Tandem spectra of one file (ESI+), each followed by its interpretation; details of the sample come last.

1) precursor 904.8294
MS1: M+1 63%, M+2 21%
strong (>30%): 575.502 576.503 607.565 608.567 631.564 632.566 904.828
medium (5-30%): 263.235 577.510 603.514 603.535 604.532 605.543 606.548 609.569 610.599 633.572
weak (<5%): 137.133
Ion formula C57H110NO6+; adduct and structure open. Likely class: Glycerolipids. Confidence 1.00. Observed at 591 s. CE 20.
Fragment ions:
137.133 C10H17+
263.235 C18H31O+
575.502 C37H67O4+
603.535 C39H71O4+
604.532 C38H70NO4+
607.565 C39H75O4+
631.564 C41H75O4+
632.566 C40H74NO4+
904.828 C57H110NO6+ precursor

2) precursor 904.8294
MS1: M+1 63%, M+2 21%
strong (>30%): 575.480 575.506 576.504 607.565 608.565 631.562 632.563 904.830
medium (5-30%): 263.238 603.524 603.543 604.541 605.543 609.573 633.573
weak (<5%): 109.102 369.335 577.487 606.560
Ion formula C57H110NO6+; adduct and structure open. Likely class: Glycerolipids. Confidence 1.00. Observed at 591 s. CE 20.
Fragment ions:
109.102 C8H13+
263.238 C18H31O+
369.335 C23H45O3+
575.506 C37H67O4+
607.565 C39H75O4+
608.565 C38H74NO4+
631.562 C41H75O4+
633.573 C40H75NO4+•
904.830 C57H110NO6+ precursor

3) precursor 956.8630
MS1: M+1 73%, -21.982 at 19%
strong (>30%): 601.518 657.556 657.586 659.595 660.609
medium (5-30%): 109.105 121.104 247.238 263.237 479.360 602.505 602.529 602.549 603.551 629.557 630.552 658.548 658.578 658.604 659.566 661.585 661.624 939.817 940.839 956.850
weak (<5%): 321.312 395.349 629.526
Ion formula C61H114NO6+; adduct and structure open. Likely class: Glycerolipids. Confidence 0.99. Observed at 592 s. CE 20.
Fragment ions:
263.237 C18H31O+
395.349 C25H47O3+
601.518 C39H69O4+
602.549 C39H72NO3+
657.586 C43H77O4+
658.578 C42H76NO4+
659.595 C43H79O4+
660.609 C39H82NO6+
940.839 C60H110NO6+ (loss of CH4)

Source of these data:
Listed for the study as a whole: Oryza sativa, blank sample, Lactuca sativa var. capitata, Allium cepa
MS platform: Waters Xevo G2 Q-Tof
Run details: organism: Oryza sativa; cultivar: Kasalath; bio material: MAFF:JP205306; tissue: caryopsis; biomaterial provider: NARO Genebank
Study: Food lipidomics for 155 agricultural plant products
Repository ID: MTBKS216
